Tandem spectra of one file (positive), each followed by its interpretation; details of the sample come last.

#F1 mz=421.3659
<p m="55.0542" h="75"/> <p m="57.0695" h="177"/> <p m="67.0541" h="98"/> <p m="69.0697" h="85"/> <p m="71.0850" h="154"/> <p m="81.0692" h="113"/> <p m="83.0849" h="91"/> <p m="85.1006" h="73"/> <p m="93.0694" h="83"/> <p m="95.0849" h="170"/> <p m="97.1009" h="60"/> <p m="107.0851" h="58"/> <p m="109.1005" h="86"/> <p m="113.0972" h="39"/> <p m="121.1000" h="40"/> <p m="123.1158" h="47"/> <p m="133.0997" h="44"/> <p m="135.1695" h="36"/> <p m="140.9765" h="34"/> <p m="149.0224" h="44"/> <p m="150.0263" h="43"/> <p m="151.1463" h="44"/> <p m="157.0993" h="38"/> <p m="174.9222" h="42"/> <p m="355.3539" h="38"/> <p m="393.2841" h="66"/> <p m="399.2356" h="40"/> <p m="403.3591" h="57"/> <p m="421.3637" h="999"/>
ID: The ion is C27H49O3+. Elutes at 14.4 min.
Fragment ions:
55.0542: C4H7+
57.0695: C4H9+
67.0541: C5H7+
69.0697: C5H9+
71.0850: C5H11+
81.0692: C6H9+
83.0849: C6H11+
85.1006: C6H13+
93.0694: C7H9+
95.0849: C7H11+
97.1009: C7H13+
107.0851: C8H11+
109.1005: C8H13+
121.1000: C9H13+
123.1158: C9H15+
133.0997: C10H13+
151.1463: C11H19+
157.0993: C12H13+
355.3539: C23H47O2+ (C4H2O lost)
421.3637: C27H49O3+ (precursor)

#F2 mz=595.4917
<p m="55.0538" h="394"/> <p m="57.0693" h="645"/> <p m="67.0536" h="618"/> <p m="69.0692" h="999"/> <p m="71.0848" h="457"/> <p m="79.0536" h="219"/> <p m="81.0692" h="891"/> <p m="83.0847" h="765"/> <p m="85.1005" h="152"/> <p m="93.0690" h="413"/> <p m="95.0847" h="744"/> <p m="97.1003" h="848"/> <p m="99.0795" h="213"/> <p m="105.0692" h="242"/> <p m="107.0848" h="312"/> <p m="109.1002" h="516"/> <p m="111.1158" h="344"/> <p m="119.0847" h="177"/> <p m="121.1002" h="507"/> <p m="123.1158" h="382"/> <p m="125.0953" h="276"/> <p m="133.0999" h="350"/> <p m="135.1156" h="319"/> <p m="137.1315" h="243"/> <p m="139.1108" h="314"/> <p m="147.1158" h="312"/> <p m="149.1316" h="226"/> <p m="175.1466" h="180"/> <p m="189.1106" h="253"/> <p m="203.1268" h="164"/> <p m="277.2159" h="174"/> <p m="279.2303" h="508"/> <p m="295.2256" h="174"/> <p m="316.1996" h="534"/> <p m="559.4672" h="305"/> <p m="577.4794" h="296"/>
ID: Best ion formula, uncertain: C36H67O6+. This ion alone may not settle the call. Elutes at 14.5 min.
Fragment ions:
55.0538: C4H7+
57.0693: C4H9+
67.0536: C5H7+
69.0692: C5H9+
71.0848: C5H11+
79.0536: C6H7+
81.0692: C6H9+
83.0847: C6H11+
85.1005: C6H13+
93.0690: C7H9+
95.0847: C7H11+
97.1003: C7H13+
99.0795: C6H11O+
105.0692: C8H9+
107.0848: C8H11+
109.1002: C8H13+
111.1158: C8H15+
119.0847: C9H11+
121.1002: C9H13+
123.1158: C9H15+
125.0953: C8H13O+
133.0999: C10H13+
135.1156: C10H15+
137.1315: C10H17+
139.1108: C9H15O+
147.1158: C11H15+
149.1316: C11H17+
175.1466: C13H19+
189.1106: C9H17O4+
203.1268: C10H19O4+
279.2303: C18H31O2+
295.2256: C18H31O3+
559.4672: C36H63O4+ (2 H2O lost)
577.4794: C36H65O5+ (H2O lost)

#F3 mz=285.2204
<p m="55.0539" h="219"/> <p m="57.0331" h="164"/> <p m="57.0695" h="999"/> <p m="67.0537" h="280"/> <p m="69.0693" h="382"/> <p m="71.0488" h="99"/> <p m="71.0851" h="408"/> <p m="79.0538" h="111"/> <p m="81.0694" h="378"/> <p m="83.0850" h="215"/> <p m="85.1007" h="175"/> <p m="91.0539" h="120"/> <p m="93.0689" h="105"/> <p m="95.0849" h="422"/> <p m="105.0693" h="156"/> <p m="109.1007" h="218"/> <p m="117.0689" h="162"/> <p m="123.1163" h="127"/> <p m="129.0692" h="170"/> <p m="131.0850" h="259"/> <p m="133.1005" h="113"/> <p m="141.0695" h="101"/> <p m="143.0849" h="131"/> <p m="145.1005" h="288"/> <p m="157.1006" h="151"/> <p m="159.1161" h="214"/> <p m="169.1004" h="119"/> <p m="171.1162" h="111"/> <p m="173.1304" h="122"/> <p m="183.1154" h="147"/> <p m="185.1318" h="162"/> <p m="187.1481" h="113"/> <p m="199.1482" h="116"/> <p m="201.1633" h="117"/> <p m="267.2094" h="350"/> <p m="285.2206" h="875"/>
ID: The ion is C20H29O+. Elutes at 14.5 min.
Fragment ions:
55.0539: C4H7+
57.0331: C3H5O+
57.0695: C4H9+
67.0537: C5H7+
69.0693: C5H9+
71.0488: C4H7O+
71.0851: C5H11+
79.0538: C6H7+
81.0694: C6H9+
83.0850: C6H11+
85.1007: C6H13+
91.0539: C7H7+
93.0689: C7H9+
95.0849: C7H11+
105.0693: C8H9+
109.1007: C8H13+
117.0689: C9H9+
123.1163: C9H15+
129.0692: C10H9+
131.0850: C10H11+
133.1005: C10H13+
141.0695: C11H9+
143.0849: C11H11+
145.1005: C11H13+
157.1006: C12H13+
159.1161: C12H15+
169.1004: C13H13+
171.1162: C13H15+
173.1304: C13H17+
183.1154: C14H15+
185.1318: C14H17+
201.1633: C15H21+ (C5H8O lost)
267.2094: C20H27+ (H2O lost)
285.2206: C20H29O+ (precursor)

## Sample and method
Species: Homo sapiens
MS platform: Orbitrap Fusion Lumos
Preparation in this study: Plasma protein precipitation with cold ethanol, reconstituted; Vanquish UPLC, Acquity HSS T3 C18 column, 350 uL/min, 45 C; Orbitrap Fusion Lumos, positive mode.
Method: C18 HSS T3, positive mode
Material: plasma (NIST SRM 1950)
Extract: cold ethanol protein precipitation
Data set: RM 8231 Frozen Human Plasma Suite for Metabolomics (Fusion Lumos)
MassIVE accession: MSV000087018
